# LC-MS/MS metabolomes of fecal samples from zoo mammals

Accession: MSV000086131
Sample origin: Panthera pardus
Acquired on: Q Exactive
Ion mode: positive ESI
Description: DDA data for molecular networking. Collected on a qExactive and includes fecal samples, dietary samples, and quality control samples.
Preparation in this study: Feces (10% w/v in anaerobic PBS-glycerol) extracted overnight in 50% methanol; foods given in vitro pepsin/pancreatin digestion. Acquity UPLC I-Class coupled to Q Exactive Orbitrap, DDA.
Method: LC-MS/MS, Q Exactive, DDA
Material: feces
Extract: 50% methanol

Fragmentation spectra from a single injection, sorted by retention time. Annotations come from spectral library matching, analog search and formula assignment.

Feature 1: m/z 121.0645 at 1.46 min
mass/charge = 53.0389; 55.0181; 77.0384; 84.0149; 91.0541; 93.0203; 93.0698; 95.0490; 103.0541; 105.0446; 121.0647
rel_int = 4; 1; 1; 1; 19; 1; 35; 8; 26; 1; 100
annotation = C4H5+ (C4H4O lost); -; -; -; C7H7+ (CH2O lost); -; C7H9+ (CO lost); C6H7O+ (C2H2 lost); C8H7+ (H2O lost); -; C8H9O+ precursor
Result: Ion formula C8H9O+; adduct and structure open.

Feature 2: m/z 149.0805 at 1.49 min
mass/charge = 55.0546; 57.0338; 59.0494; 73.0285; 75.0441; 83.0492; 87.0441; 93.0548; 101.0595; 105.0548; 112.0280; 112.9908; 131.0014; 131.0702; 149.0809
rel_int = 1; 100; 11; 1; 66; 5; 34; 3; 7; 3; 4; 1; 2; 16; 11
annotation = C4H7+ (C2H6O4 lost); C3H5O+ (C3H8O3 lost); C3H7O+ (C3H6O3 lost); C3H5O2+ (C3H8O2 lost); C3H7O2+ (C3H6O2 lost); C5H7O+ (CH6O3 lost); C4H7O2+ (C2H6O2 lost); C3H9O3+ (C3H4O lost); C5H9O2+ (CH4O2 lost); C4H9O3+ (C2H4O lost); -; -; -; C6H11O3+ (H2O lost); C6H13O4+ precursor
Result: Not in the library, but it fragments like Ethylene glycol diglycidyl ether (C(COCC1CO1)OCC1CO1) offset by -26.0157 = -C2H2. Formula C6H12O4, [M+H]+. Likely change: C2H2 fewer. The scaffold is a hypothesis.

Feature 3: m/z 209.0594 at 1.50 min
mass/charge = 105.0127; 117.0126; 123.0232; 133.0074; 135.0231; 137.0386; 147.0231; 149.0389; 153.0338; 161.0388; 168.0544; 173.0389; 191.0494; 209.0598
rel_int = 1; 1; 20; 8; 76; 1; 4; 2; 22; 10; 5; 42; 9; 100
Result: Level 4: C14H9O2+.

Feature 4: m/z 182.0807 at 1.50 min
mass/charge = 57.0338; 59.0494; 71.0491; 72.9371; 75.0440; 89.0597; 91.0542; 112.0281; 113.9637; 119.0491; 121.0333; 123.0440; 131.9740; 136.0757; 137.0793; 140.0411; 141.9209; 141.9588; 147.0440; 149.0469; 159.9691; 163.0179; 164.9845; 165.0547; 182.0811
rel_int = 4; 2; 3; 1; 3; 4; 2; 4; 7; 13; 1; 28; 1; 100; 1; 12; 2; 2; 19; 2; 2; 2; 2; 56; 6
annotation = -; -; -; -; -; -; C7H7+ (C2H5NO3 lost); -; -; C8H7O+ (CH5NO2 lost); -; C7H7O2+ (C2H5NO lost); -; C8H10NO+ (CH2O2 lost); -; -; -; -; C9H7O2+ (H2O + NH3 lost); -; -; -; -; C9H9O3+ (NH3 lost); C9H12NO3+ precursor
Result: [M+H]+, C9H11NO3, NC(Cc1ccc(O)cc1)C(=O)O, Tyrosine [level 2] A positional isomer or stereoisomer could give the same spectrum.

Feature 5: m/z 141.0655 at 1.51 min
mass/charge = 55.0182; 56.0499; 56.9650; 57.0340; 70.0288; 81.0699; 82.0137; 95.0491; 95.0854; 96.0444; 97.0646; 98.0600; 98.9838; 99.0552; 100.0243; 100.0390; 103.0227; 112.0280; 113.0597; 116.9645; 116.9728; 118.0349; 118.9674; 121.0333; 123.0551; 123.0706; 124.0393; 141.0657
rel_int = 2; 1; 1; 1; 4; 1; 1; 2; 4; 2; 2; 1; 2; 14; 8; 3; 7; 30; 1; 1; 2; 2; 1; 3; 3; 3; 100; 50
annotation = -; -; -; -; C3H4NO+ (C3H5NO lost); -; -; -; -; -; -; -; -; C4H7N2O+ (C2H2O lost); -; -; -; -; -; -; -; -; -; -; -; -; C6H6NO2+ (NH3 lost); C6H9N2O2+ precursor
Result: Ion formula C6H9N2O2+; adduct and structure open.

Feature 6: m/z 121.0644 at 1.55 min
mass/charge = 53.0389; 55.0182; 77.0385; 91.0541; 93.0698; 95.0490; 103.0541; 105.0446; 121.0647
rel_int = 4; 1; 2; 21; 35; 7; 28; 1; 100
annotation = C4H5+ (C4H4O lost); -; C6H5+ (C2H4O lost); C7H7+ (CH2O lost); C7H9+ (CO lost); C6H7O+ (C2H2 lost); C8H7+ (H2O lost); -; C8H9O+ precursor
Result: Ion formula C8H9O+; adduct and structure open.

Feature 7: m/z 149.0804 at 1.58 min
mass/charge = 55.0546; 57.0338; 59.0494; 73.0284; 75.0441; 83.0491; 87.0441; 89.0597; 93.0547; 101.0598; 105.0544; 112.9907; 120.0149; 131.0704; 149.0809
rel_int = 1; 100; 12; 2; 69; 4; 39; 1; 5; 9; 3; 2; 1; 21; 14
annotation = C4H7+ (C2H6O4 lost); C3H5O+ (C3H8O3 lost); C3H7O+ (C3H6O3 lost); C3H5O2+ (C3H8O2 lost); C3H7O2+ (C3H6O2 lost); C5H7O+ (CH6O3 lost); C4H7O2+ (C2H6O2 lost); C4H9O2+ (C2H4O2 lost); C3H9O3+ (C3H4O lost); C5H9O2+ (CH4O2 lost); C4H9O3+ (C2H4O lost); -; -; C6H11O3+ (H2O lost); C6H13O4+ precursor
Result: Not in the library, but it fragments like Ethylene glycol diglycidyl ether (C(COCC1CO1)OCC1CO1) offset by -26.0157 = -C2H2. That gives C6H12O4 ([M+H]+). Suggests C2H2 fewer. The scaffold is a hypothesis.

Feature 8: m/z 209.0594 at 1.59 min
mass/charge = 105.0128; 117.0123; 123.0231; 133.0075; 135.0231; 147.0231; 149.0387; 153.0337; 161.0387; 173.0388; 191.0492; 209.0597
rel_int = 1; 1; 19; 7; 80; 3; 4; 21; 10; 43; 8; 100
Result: Precursor ion composition C14H9O2+; no structure assigned.

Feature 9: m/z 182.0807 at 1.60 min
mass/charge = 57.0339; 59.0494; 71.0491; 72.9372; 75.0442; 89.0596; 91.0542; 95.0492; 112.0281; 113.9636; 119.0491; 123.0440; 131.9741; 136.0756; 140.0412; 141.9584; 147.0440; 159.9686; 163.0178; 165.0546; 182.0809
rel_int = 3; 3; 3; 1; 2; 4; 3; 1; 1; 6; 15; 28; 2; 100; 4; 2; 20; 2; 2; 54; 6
annotation = -; -; -; -; -; -; C7H7+ (C2H5NO3 lost); C6H7O+ (C3H5NO2 lost); -; -; C8H7O+ (CH5NO2 lost); C7H7O2+ (C2H5NO lost); -; C8H10NO+ (CH2O2 lost); -; -; C9H7O2+ (H2O + NH3 lost); -; -; C9H9O3+ (NH3 lost); C9H12NO3+ precursor
Result: [M+H]+ of Tyrosine (C9H11NO3); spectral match. O=C(O)C(N)Cc1ccc(O)cc1

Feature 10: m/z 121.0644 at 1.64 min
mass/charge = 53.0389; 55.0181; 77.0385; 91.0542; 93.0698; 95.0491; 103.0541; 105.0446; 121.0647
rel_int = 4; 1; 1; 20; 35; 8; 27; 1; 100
annotation = C4H5+ (C4H4O lost); -; -; C7H7+ (CH2O lost); C7H9+ (CO lost); C6H7O+ (C2H2 lost); C8H7+ (H2O lost); -; C8H9O+ precursor
Result: Ion formula C8H9O+; adduct and structure open.

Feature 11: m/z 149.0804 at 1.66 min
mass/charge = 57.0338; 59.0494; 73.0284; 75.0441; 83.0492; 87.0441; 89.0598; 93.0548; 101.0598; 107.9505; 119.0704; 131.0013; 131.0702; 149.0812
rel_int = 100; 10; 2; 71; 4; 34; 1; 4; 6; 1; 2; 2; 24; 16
annotation = C3H5O+ (C3H8O3 lost); C3H7O+ (C3H6O3 lost); C3H5O2+ (C3H8O2 lost); C3H7O2+ (C3H6O2 lost); C5H7O+ (CH6O3 lost); C4H7O2+ (C2H6O2 lost); C4H9O2+ (C2H4O2 lost); C3H9O3+ (C3H4O lost); C5H9O2+ (CH4O2 lost); -; C5H11O3+ (CH2O lost); -; C6H11O3+ (H2O lost); C6H13O4+ precursor
Result: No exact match. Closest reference: Ethylene glycol diglycidyl ether, C(COCC1CO1)OCC1CO1 ([M+H]+ 175.0965), shifted by -26.0157 (-C2H2). Likely C6H12O4, observed as [M+H]+. Most simply C2H2 fewer, position undetermined. The link is tentative.

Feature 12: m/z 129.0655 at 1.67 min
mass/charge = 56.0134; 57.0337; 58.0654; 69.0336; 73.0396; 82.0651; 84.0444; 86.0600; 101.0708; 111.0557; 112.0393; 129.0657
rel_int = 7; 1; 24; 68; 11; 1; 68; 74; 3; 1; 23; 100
annotation = C2H2NO+ (C3H7NO lost); -; C3H8N+ (C2HNO2 lost); C4H5O+ (CH4N2O lost); C2H5N2O+ (C3H4O lost); -; C4H6NO+ (CH3NO lost); C4H8NO+ (HNCO lost); C4H9N2O+ (CO lost); -; C5H6NO2+ (NH3 lost); C5H9N2O2+ precursor
Result: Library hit: 5,6-dihydro thymine; C5H8N2O2; [M+H]+; N1CC(C)C(=O)NC1=O.

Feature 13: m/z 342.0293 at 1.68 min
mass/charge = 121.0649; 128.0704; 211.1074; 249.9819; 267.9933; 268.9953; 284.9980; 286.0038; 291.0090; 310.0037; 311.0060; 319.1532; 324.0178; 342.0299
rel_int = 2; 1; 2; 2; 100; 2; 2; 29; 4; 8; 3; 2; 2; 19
annotation = -; -; -; -; C6H6NO11+ (C3H6O2 lost); -; -; C6H8NO12+ (C3H4O lost); -; C8H8NO12+ (CH4O lost); -; -; -; C9H12NO13+ precursor
Result: Ion C9H12NO13+; neutral C9H11NO13, RDBE 5; structure open.

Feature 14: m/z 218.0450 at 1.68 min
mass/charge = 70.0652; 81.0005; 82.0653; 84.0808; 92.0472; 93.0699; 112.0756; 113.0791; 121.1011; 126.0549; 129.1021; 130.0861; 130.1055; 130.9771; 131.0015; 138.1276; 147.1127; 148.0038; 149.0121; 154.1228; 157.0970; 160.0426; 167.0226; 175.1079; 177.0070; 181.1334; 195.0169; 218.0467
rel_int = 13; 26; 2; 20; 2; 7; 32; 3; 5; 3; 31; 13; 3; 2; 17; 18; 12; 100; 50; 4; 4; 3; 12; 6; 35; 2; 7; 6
annotation = C4H8N+; CH5O2S+; -; C5H10N+; -; -; C6H10NO+; -; -; -; -; C6H12NO2+ (HNaO2S lost); -; -; -; -; -; C2H7NNaO3S+ (C4H6O lost); -; -; -; -; -; -; -; -; -; C6H13NNaO4S+ precursor
Result: Likely formula C6H13NO4S ([M+Na]+, ion C6H13NNaO4S+). This ion alone may not settle the call.

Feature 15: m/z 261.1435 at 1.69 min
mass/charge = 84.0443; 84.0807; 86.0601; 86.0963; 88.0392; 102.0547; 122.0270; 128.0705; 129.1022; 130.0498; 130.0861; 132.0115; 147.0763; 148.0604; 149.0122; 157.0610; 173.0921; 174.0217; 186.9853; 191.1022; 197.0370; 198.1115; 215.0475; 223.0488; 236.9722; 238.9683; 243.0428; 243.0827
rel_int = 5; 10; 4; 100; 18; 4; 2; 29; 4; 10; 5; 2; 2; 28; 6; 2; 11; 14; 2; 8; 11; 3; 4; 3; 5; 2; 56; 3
annotation = C4H6NO+; C5H10N+; -; C5H12N+; C3H6NO2+; -; -; C6H10NO2+; C6H13N2O+; C5H8NO3+; C6H12NO2+; -; -; C5H10NO4+; -; -; C7H13N2O3+ (C4H8O2 lost); -; -; C7H15N2O4+ (C4H6O lost); -; -; -; -; -; -; -; -
Result: Likely formula C11H20N2O5 ([M+H]+, ion C11H21N2O5+). Likely class: Carboxylic acids and derivatives.

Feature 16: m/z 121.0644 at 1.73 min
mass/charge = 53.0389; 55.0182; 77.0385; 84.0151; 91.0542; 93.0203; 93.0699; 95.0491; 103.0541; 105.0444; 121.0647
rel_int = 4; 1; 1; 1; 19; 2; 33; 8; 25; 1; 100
annotation = C4H5+ (C4H4O lost); -; -; -; C7H7+ (CH2O lost); -; C7H9+ (CO lost); C6H7O+ (C2H2 lost); C8H7+ (H2O lost); -; C8H9O+ precursor
Result: Ion formula C8H9O+; adduct and structure open.

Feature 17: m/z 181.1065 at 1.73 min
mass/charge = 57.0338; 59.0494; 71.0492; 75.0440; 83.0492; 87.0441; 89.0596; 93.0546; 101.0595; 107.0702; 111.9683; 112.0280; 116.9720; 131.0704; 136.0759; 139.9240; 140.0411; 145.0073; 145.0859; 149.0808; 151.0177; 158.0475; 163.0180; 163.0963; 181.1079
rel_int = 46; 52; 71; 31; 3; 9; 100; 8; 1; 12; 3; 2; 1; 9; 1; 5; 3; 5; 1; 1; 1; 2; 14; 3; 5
annotation = C3H5O+; C3H7O+; C4H7O+; C3H7O2+; -; C4H7O2+ (C3H10O3 lost); C4H9O2+ (C3H8O3 lost); C3H9O3+ (C4H8O2 lost); -; C4H11O3+ (C3H6O2 lost); -; -; -; C6H11O3+ (CH6O2 lost); -; -; -; -; -; -; -; -; -; -; C7H17O5+ precursor
Result: Likely formula C7H16O5 ([M+H]+, ion C7H17O5+).
Chance of each structure for C7H16O5 [M+H]+: 3-(2-hydroxy-3-methoxypropoxy)propane-1,2-diol, COCC(O)COCC(O)CO (16%); 3-[(2S)-3-hydroxy-2-methoxypropoxy]propane-1,2-diol, COC(CO)COCC(O)CO (12%); COCC(CO)OC(CO)CO (in silico) (5%); 2-(2-hydroxy-3-methoxypropoxy)propane-1,3-diol, COCC(O)COC(CO)CO (4%); none of these (63%)

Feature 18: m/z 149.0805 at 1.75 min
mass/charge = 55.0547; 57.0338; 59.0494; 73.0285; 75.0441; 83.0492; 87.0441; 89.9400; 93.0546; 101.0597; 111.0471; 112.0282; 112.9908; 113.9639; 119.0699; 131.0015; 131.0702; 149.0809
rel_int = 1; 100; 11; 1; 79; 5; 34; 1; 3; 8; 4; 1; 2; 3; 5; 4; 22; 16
annotation = C4H7+ (C2H6O4 lost); C3H5O+ (C3H8O3 lost); C3H7O+ (C3H6O3 lost); C3H5O2+ (C3H8O2 lost); C3H7O2+ (C3H6O2 lost); C5H7O+ (CH6O3 lost); C4H7O2+ (C2H6O2 lost); -; C3H9O3+ (C3H4O lost); C5H9O2+ (CH4O2 lost); -; -; -; -; C5H11O3+ (CH2O lost); -; C6H11O3+ (H2O lost); C6H13O4+ precursor
Result: Level 3: related to the [M+H]+ ion of Ethylene glycol diglycidyl ether, C(COCC1CO1)OCC1CO1, with -C2H2 (-26.0157 Da). That gives C6H12O4 ([M+H]+). Reads as C2H2 fewer. The scaffold is a hypothesis.

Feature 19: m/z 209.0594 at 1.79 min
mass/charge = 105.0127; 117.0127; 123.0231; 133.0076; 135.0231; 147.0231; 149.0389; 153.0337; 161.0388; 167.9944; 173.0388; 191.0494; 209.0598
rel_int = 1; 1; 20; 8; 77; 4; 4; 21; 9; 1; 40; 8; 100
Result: The ion is best explained as C14H9O2+.

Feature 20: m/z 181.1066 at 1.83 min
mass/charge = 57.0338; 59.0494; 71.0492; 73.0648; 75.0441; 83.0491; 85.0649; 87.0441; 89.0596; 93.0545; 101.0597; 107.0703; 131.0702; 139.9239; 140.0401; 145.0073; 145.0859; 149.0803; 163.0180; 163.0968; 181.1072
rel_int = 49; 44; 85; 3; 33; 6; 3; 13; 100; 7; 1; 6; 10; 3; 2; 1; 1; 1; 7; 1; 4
annotation = C3H5O+; C3H7O+; C4H7O+; -; C3H7O2+; C5H7O+ (C2H10O4 lost); -; C4H7O2+ (C3H10O3 lost); C4H9O2+ (C3H8O3 lost); C3H9O3+ (C4H8O2 lost); -; C4H11O3+ (C3H6O2 lost); C6H11O3+ (CH6O2 lost); -; -; -; -; -; -; -; C7H17O5+ precursor
Result: Likely formula C7H16O5 ([M+H]+, ion C7H17O5+).
Chance of each structure for C7H16O5 [M+H]+: 3-(2-hydroxy-3-methoxypropoxy)propane-1,2-diol, COCC(O)COCC(O)CO (16%); 3-[(2S)-3-hydroxy-2-methoxypropoxy]propane-1,2-diol, COC(CO)COCC(O)CO (12%); COCC(CO)OC(CO)CO (in silico) (5%); 2-(2-hydroxy-3-methoxypropoxy)propane-1,3-diol, COCC(O)COC(CO)CO (4%); none of these (63%)

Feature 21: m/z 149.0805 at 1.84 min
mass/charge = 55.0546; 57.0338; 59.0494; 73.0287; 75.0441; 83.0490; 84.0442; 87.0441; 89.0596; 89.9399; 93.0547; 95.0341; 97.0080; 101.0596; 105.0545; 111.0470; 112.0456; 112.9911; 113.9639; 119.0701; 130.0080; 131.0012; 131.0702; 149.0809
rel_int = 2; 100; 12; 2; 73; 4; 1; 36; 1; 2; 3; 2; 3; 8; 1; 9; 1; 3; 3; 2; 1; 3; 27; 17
annotation = C4H7+ (C2H6O4 lost); C3H5O+ (C3H8O3 lost); C3H7O+ (C3H6O3 lost); C3H5O2+ (C3H8O2 lost); C3H7O2+ (C3H6O2 lost); C5H7O+ (CH6O3 lost); -; C4H7O2+ (C2H6O2 lost); C4H9O2+ (C2H4O2 lost); -; C3H9O3+ (C3H4O lost); -; -; C5H9O2+ (CH4O2 lost); C4H9O3+ (C2H4O lost); -; -; -; -; C5H11O3+ (CH2O lost); -; -; C6H11O3+ (H2O lost); C6H13O4+ precursor
Result: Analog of Ethylene glycol diglycidyl ether (C(COCC1CO1)OCC1CO1); mass difference -26.0157, -C2H2. Formula C6H12O4, [M+H]+. The link is tentative.

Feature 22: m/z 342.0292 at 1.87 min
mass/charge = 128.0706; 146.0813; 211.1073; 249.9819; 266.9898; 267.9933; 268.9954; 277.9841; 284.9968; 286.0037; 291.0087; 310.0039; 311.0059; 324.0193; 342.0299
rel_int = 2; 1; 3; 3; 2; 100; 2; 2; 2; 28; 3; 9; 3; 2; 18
annotation = -; -; -; -; -; C6H6NO11+ (C3H6O2 lost); -; -; -; C6H8NO12+ (C3H4O lost); -; C8H8NO12+ (CH4O lost); -; -; C9H12NO13+ precursor
Result: Formula C9H11NO13 ([M+H]+), rings plus double bonds: 5. No structure assigned.
